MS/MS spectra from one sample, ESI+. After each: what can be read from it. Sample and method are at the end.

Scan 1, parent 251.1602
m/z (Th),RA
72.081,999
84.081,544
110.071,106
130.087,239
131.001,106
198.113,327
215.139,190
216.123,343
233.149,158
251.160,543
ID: Likely formula C10H22N2O5 ([M+H]+, ion C10H23N2O5+). Estimated probability 0.99. tR 0.2 min.
Peak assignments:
  72.081 = C4H10N+
  84.081 = C5H10N+
  130.087 = C6H12NO2+
  198.113 = C10H16NO3+
  215.139 = C10H19N2O3+
  216.123 = C10H18NO4+
  233.149 = C10H21N2O4+
  251.160 = precursor

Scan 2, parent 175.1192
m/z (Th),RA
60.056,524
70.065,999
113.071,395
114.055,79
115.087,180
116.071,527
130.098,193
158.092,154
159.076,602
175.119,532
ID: Composition C6H15N4O2+; not identified further. May be an in-source fragment. Estimated probability 1.00. tR 0.2 min.
Peak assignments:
  70.065 = C4H8N+
  113.071 = C5H9N2O+
  114.055 = C5H8NO2+
  115.087 = C5H11N2O+
  116.071 = C5H10NO2+
  130.098 = C5H12N3O+
  158.092 = C6H12N3O2+
  175.119 = precursor

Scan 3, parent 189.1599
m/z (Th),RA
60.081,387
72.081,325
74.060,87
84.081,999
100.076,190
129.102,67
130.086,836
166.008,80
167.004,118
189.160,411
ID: C9H20N2O2, [M+H]+: Nepsilon,nepsilon,nepsilon-trimethyllysine or an isomer (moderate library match). C[N+](C)(C)CCCCC(N)C(=O)[O-]. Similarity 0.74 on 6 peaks. tR 0.2 min.
Peak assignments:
  60.081 = C3H10N+
  84.081 = C5H10N+
  130.086 = C6H12NO2+
  189.160 = precursor

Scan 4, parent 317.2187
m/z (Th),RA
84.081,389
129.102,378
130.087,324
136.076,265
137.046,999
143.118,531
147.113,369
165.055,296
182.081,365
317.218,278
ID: Likely formula C14H28N4O4 ([M+H]+, ion C14H29N4O4+). Estimated probability 1.00. tR 0.3 min.
Chance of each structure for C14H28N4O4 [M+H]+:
  glycylisoleucyllysine, CCC(C)C(NC(=O)CN)C(=O)NC(CCCCN)C(=O)O, p=0.06
  leucylglycyllysine, CC(C)CC(N)C(=O)NCC(=O)NC(CCCCN)C(=O)O, p=0.03
  isoleucylglycyllysine, CCC(C)C(N)C(=O)NCC(=O)NC(CCCCN)C(=O)O, p=0.03
  other, p=0.88
Peak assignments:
  84.081 = C5H10N+
  129.102 = C6H13N2O+
  130.087 = C6H12NO2+
  136.076 = C8H10NO+
  137.046 = C5H5N4O+
  143.118 = C7H15N2O+
  147.113 = C6H15N2O2+
  165.055 = C9H9O3+
  317.218 = precursor

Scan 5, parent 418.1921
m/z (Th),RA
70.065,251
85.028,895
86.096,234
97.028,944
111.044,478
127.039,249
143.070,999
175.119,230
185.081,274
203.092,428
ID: Composition C15H32NO12+; not identified further. Estimated probability 0.95. tR 0.3 min.
Peak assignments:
  85.028 = C4H5O2+
  97.028 = C5H5O2+
  111.044 = C6H7O2+
  127.039 = C6H7O3+
  143.070 = C7H11O3+
  185.081 = C9H13O4+
  203.092 = C9H15O5+

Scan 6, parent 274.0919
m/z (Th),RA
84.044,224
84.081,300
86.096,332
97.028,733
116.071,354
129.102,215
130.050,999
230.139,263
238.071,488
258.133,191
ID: Ion formula probably C11H16NO7+. Estimated probability 0.74. tR 0.3 min.
Peak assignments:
  84.044 = C4H6NO+
  84.081 = C5H10N+
  86.096 = C5H12N+
  97.028 = C5H5O2+
  116.071 = C5H10NO2+
  130.050 = C5H8NO3+
  238.071 = C11H12NO5+

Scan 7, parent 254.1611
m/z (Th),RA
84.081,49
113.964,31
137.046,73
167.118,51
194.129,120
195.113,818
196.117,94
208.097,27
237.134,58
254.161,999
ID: Composition C11H20N5O2+; not identified further. Estimated probability 1.00. tR 0.4 min.
Peak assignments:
  84.081 = C5H10N+
  137.046 = C5H5N4O+
  167.118 = C9H15N2O+
  194.129 = C10H16N3O+
  195.113 = C10H15N2O2+
  237.134 = C11H17N4O2+
  254.161 = precursor

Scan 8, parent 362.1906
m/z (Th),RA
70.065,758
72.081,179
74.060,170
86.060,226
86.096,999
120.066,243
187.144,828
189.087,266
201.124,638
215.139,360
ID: Likely formula C15H27N3O7 ([M+H]+, ion C15H28N3O7+). Estimated probability 0.96. tR 0.5 min.
Peak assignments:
  70.065 = C4H8N+
  72.081 = C4H10N+
  74.060 = C3H8NO+
  86.060 = C4H8NO+
  86.096 = C5H12N+
  120.066 = C4H10NO3+
  187.144 = C9H19N2O2+
  189.087 = C7H13N2O4+
  201.124 = C9H17N2O3+
  215.139 = C10H19N2O3+

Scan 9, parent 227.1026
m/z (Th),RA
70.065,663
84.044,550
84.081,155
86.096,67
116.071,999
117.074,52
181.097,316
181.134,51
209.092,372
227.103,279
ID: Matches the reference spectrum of PyroGlu-Pro. Formula C10H14N2O4, ion [M+H]+, structure C1CC(C(=O)O)N(C(=O)C2CCC(=O)N2)C1. tR 0.6 min.
Peak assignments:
  70.065 = C4H8N+ pyrrolinium (proline/pyrrolidine immonium)
  84.044 = C4H6NO+ from *C1CCC(=O)N1
  84.081 = C5H10N+
  86.096 = C5H12N+
  116.071 = C5H10NO2+
  181.097 = C9H13N2O2+
  209.092 = C10H13N2O3+
  227.103 = precursor

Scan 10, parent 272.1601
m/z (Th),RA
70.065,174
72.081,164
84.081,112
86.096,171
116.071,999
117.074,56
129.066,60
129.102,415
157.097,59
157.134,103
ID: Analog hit: Valylproline | CC(C)C(N)C(=O)N1CCCC1C(=O)O | [M+H]+ | delta +57.0215 | +C2H3NO. That gives C12H21N3O4 ([M+H]+). Treat the relationship as a lead only. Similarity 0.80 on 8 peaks. tR 0.6 min.
Peak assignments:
  70.065 = C4H8N+
  72.081 = C4H10N+
  84.081 = C5H10N+
  86.096 = C5H12N+
  116.071 = C5H10NO2+
  129.102 = C6H13N2O+

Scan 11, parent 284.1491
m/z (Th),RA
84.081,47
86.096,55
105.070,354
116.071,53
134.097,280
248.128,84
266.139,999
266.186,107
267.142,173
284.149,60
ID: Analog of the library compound (OCC(O)C(O)C(O)C(CO)NCCc1ccccc1); mass difference -2.0157, -H2. Likely C14H21NO5, observed as [M+H]+. The formula is firmer than the structure. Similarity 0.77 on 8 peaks. tR 0.7 min.
Peak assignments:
  105.070 = C8H9+
  134.097 = C9H12N+
  248.128 = C14H18NO3+
  266.139 = C14H20NO4+
  284.149 = precursor

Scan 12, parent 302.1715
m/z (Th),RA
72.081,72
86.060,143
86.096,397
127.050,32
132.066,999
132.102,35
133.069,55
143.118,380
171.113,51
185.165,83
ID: Likely formula C13H23N3O5 ([M+H]+, ion C13H24N3O5+). Class: Carboxylic acids and derivatives. Estimated probability 0.98. tR 0.7 min.
Chance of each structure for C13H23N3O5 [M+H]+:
  CC(C)CC(NC(=O)CN)C(=O)N1CC(O)CC1C(=O)O, p=0.27
  CCC(C)C(NC(=O)CN)C(=O)N1CC(O)CC1C(=O)O (in silico), p=0.06
  other, p=0.67
Peak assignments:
  72.081 = C4H10N+
  86.060 = C4H8NO+
  86.096 = C5H12N+
  132.066 = C5H10NO3+
  143.118 = C7H15N2O+
  171.113 = C8H15N2O2+
  185.165 = C10H21N2O+

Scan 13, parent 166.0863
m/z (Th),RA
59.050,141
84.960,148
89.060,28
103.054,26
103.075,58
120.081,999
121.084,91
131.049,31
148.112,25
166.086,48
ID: Tentative: Phenylalanine (C9H11NO2, [M+H]+), NC(Cc1ccccc1)C(=O)O, or a close isomer. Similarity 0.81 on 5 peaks. tR 0.7 min.
Peak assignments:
  103.054 = C8H7+
  120.081 = C8H10N+
  131.049 = C9H7O+
  166.086 = precursor

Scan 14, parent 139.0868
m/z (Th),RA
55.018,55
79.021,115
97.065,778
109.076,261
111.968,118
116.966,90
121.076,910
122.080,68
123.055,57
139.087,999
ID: Likely formula C7H10N2O ([M+H]+, ion C7H11N2O+). Estimated probability 0.78. tR 0.7 min.
Peak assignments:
  55.018 = C3H3O+
  97.065 = C6H9O+
  109.076 = C6H9N2+
  121.076 = C7H9N2+
  123.055 = C6H7N2O+
  139.087 = precursor

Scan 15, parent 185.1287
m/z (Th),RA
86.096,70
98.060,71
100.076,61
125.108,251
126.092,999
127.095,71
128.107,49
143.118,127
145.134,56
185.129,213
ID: Composition C9H17N2O2+; not identified further. Estimated probability 0.99. tR 0.7 min.
Peak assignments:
  86.096 = C5H12N+
  98.060 = C5H8NO+
  100.076 = C5H10NO+
  125.108 = C7H13N2+
  126.092 = C7H12NO+
  128.107 = C7H14NO+
  143.118 = C7H15N2O+
  185.129 = precursor

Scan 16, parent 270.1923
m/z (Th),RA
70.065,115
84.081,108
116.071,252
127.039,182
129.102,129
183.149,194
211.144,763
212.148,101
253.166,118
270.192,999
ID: Likely formula C12H23N5O2 ([M+H]+, ion C12H24N5O2+). Estimated probability 0.92. tR 0.7 min.
Chance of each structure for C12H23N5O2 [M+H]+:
  cyclo(L-Leu-Arg), CC(C)CC1NC(=O)C(CCCNC(=N)N)NC1=O, p=0.36
  CCC(C)C1NC(=O)C(CCCNC(=N)N)NC1=O (in silico), p=0.08
  other, p=0.56
Peak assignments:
  70.065 = C4H8N+
  84.081 = C5H10N+
  116.071 = C5H10NO2+
  129.102 = C6H13N2O+
  183.149 = C10H19N2O+
  211.144 = C11H19N2O2+
  253.166 = C12H21N4O2+
  270.192 = precursor

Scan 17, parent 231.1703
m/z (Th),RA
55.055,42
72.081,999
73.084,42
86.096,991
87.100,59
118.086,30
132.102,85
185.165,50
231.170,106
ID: Composition C11H23N2O3+; not identified further. Estimated probability 1.00. tR 0.8 min.
Peak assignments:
  55.055 = C4H7+
  72.081 = C4H10N+
  86.096 = C5H12N+
  132.102 = C6H14NO2+
  185.165 = C10H21N2O+
  231.170 = precursor

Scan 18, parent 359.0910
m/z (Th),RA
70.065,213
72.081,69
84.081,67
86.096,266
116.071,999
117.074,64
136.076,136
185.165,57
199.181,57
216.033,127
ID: Likely formula C14H18N2O7S ([M+H]+, ion C14H19N2O7S+). Estimated probability 0.98. tR 0.8 min.
Chance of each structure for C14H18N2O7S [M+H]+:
  NC(Cc1ccc(OS(=O)(=O)O)cc1)C(=O)N1CCCC1C(=O)O (in silico), p=0.21
  other, p=0.79
Peak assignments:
  70.065 = C4H8N+
  72.081 = C4H10N+
  84.081 = C5H10N+
  86.096 = C5H12N+
  116.071 = C5H10NO2+
  136.076 = C8H10NO+
  216.033 = C8H10NO4S+

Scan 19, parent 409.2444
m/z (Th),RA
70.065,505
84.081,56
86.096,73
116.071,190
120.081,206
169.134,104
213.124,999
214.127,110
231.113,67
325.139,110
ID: Likely formula C20H32N4O5 ([M+H]+, ion C20H33N4O5+). Estimated probability 0.96. tR 0.9 min.
Chance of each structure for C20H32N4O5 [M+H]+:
  CC(C)C(N)C(=O)N1CCCC1C(=O)N1CCCC1C(=O)N1CCCC1C(=O)O (in silico), p=0.08
  CC(C)C(NC(=O)C1CCCN1)C(=O)N1CCCC1C(=O)N1CCCC1C(=O)O (in silico), p=0.07
  other, p=0.85
Peak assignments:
  70.065 = C4H8N+
  84.081 = C5H10N+
  86.096 = C5H12N+
  116.071 = C5H10NO2+
  120.081 = C8H10N+
  169.134 = C9H17N2O+
  213.124 = C10H17N2O3+
  231.113 = C13H15N2O2+

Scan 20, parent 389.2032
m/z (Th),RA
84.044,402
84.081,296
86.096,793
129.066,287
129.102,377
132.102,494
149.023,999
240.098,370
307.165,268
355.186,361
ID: Likely formula C16H28N4O7 ([M+H]+, ion C16H29N4O7+). Estimated probability 0.91. tR 0.9 min.
Peak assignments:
  84.044 = C4H6NO+
  84.081 = C5H10N+
  86.096 = C5H12N+
  129.066 = C5H9N2O2+
  129.102 = C6H13N2O+
  132.102 = C6H14NO2+
  149.023 = C8H5O3+
  240.098 = C10H14N3O4+

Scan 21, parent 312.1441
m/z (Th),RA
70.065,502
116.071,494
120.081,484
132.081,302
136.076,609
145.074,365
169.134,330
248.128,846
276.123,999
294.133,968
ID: Likely formula C15H21NO6 ([M+H]+, ion C15H22NO6+). Estimated probability 0.95. tR 0.9 min.
Peak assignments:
  70.065 = C4H8N+
  116.071 = C5H10NO2+
  120.081 = C8H10N+
  132.081 = C9H10N+
  136.076 = C8H10NO+
  248.128 = C14H18NO3+
  276.123 = C15H18NO4+
  294.133 = C15H20NO5+

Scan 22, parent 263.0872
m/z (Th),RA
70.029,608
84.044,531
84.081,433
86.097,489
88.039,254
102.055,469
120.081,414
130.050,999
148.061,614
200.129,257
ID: Likely formula C9H14N2O7 ([M+H]+, ion C9H15N2O7+). Estimated probability 0.92. tR 0.9 min.
Chance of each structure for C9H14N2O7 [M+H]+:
  beta-Asp-Glu, NC(CC(=O)NC(CCC(=O)O)C(=O)O)C(=O)O, p=0.27
  Asp-Glu, NC(CC(=O)O)C(=O)NC(CCC(=O)O)C(=O)O, p=0.04
  other, p=0.69
Peak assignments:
  70.029 = C3H4NO+
  84.044 = C4H6NO+
  84.081 = C5H10N+
  86.097 = C5H12N+
  88.039 = C3H6NO2+
  102.055 = C4H8NO2+
  120.081 = C8H10N+
  130.050 = C5H8NO3+
  148.061 = C5H10NO4+

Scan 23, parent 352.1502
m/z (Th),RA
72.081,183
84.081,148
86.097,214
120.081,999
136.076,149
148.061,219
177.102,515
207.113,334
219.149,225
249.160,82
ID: Likely formula C16H21N3O6 ([M+H]+, ion C16H22N3O6+). Estimated probability 0.97. tR 0.9 min.
Chance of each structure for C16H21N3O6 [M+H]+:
  Gly-Phe-Glu, NCC(=O)NC(Cc1ccccc1)C(=O)NC(CCC(=O)O)C(=O)O, p=0.06
  Phe-Gly-Glu, NC(Cc1ccccc1)C(=O)NCC(=O)NC(CCC(=O)O)C(=O)O, p=0.05
  other, p=0.89
Peak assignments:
  72.081 = C4H10N+
  84.081 = C5H10N+
  86.097 = C5H12N+
  120.081 = C8H10N+
  136.076 = C8H10NO+
  148.061 = C5H10NO4+
  177.102 = C10H13N2O+
  207.113 = C11H15N2O2+
  219.149 = C13H19N2O+
  249.160 = C14H21N2O2+

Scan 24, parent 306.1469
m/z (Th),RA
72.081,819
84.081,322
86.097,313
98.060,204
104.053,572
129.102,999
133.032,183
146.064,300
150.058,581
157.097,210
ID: Likely formula C12H23N3O4S ([M+H]+, ion C12H24N3O4S+). Class: Carboxylic acids and derivatives. Estimated probability 0.95. tR 1.0 min.
Chance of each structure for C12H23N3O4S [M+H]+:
  Val-Gly-Met, CSCCC(NC(=O)CNC(=O)C(N)C(C)C)C(=O)O, p=0.23
  Gly-Val-Met, CSCCC(NC(=O)C(NC(=O)CN)C(C)C)C(=O)O, p=0.10
  other, p=0.67
Peak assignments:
  72.081 = C4H10N+
  84.081 = C5H10N+
  86.097 = C5H12N+
  98.060 = C5H8NO+
  104.053 = C4H10NS+
  129.102 = C6H13N2O+
  133.032 = C5H9O2S+
  146.064 = C6H12NOS+
  150.058 = C5H12NO2S+
  157.097 = C7H13N2O2+

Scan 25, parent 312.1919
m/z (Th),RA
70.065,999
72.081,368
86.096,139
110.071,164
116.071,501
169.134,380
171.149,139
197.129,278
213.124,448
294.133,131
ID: C15H25N3O4, [M+H]+: Val-pro-pro or an isomer (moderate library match). CC(C)C(N)C(=O)N1CCCC1C(=O)N1CCCC1C(=O)O. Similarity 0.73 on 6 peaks. tR 1.0 min.
Peak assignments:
  70.065 = C4H8N+
  72.081 = C4H10N+
  116.071 = C5H10NO2+
  169.134 = C9H17N2O+
  197.129 = C10H17N2O2+
  213.124 = C10H17N2O3+

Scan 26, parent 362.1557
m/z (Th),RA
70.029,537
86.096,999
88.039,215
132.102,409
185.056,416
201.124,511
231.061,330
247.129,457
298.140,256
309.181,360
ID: Likely formula C14H23N3O8 ([M+H]+, ion C14H24N3O8+). Estimated probability 0.96. tR 1.0 min.
Chance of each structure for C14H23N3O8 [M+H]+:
  Asp-Asp-Ile, CCC(C)C(NC(=O)C(CC(=O)O)NC(=O)C(N)CC(=O)O)C(=O)O, p=0.12
  Asp-Asp-Leu, CC(C)CC(NC(=O)C(CC(=O)O)NC(=O)C(N)CC(=O)O)C(=O)O, p=0.11
  other, p=0.77
Peak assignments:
  70.029 = C3H4NO+
  86.096 = C5H12N+
  88.039 = C3H6NO2+
  132.102 = C6H14NO2+
  185.056 = C7H9N2O4+
  201.124 = C9H17N2O3+
  231.061 = C8H11N2O6+
  247.129 = C10H19N2O5+
  298.140 = C13H20N3O5+

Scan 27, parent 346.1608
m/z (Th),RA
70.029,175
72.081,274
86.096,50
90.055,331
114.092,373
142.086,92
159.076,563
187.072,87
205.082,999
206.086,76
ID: Likely formula C14H23N3O7 ([M+H]+, ion C14H24N3O7+). Estimated probability 1.00. tR 1.1 min.
Chance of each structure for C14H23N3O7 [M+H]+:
  CC(=O)NC(C(=O)NC(CC(=O)O)C(=O)NC(C)C(=O)O)C(C)C (in silico), p=0.09
  CC(=O)NC(C(=O)NC(C)C(=O)NC(CC(=O)O)C(=O)O)C(C)C, p=0.06
  other, p=0.85
Peak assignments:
  70.029 = C3H4NO+
  72.081 = C4H10N+
  86.096 = C5H12N+
  90.055 = C3H8NO2+
  114.092 = C6H12NO+
  142.086 = C7H12NO2+
  159.076 = C6H11N2O3+
  187.072 = C7H11N2O4+
  205.082 = C7H13N2O5+

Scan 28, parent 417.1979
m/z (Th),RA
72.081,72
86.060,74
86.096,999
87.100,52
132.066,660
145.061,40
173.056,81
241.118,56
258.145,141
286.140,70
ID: Likely formula C17H28N4O8 ([M+H]+, ion C17H29N4O8+). Class: Carboxylic acids and derivatives. Estimated probability 0.99. tR 1.1 min.
Chance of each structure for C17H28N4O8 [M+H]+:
  CCC(C)C(NC(=O)C(CC(=O)O)NC(=O)CN)C(=O)N1CC(O)CC1C(=O)O (in silico), p=0.07
  CC(C)CC(NC(=O)CNC(=O)C(N)CC(=O)O)C(=O)N1CC(O)CC1C(=O)O (in silico), p=0.07
  CCC(C)C(NC(=O)CNC(=O)C(N)CC(=O)O)C(=O)N1CC(O)CC1C(=O)O (in silico), p=0.04
  other, p=0.82
Peak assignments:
  72.081 = C4H10N+
  86.060 = C4H8NO+
  86.096 = C5H12N+
  132.066 = C5H10NO3+
  145.061 = C5H9N2O3+
  173.056 = C6H9N2O4+
  241.118 = C11H17N2O4+
  258.145 = C11H20N3O4+
  286.140 = C12H20N3O5+

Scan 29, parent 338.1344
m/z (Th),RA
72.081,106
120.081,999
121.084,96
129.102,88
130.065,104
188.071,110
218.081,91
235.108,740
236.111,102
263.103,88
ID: Likely formula C15H19N3O6 ([M+H]+, ion C15H20N3O6+). Estimated probability 0.95. tR 1.1 min.
Chance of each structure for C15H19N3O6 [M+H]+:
  Asp-Phe-Gly, NC(CC(=O)O)C(=O)NC(Cc1ccccc1)C(=O)NCC(=O)O, p=0.47
  NC(CC(=O)NC(Cc1ccccc1)C(=O)NCC(=O)O)C(=O)O (in silico), p=0.03
  other, p=0.50
Peak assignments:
  72.081 = C4H10N+
  120.081 = C8H10N+
  129.102 = C6H13N2O+
  130.065 = C9H8N+
  188.071 = C11H10NO2+
  218.081 = C12H12NO3+
  235.108 = C12H15N2O3+
  263.103 = C13H15N2O4+

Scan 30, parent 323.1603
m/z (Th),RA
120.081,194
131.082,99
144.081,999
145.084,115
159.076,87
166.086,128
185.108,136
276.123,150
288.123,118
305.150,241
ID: Likely formula C16H22N2O5 ([M+H]+, ion C16H23N2O5+). Estimated probability 0.98. tR 1.2 min.
Peak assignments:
  120.081 = C8H10N+
  131.082 = C5H11N2O2+
  144.081 = C10H10N+
  159.076 = C6H11N2O3+
  166.086 = C9H12NO2+
  185.108 = C12H13N2+
  276.123 = C15H18NO4+
  288.123 = C16H18NO4+
  305.150 = C16H21N2O4+
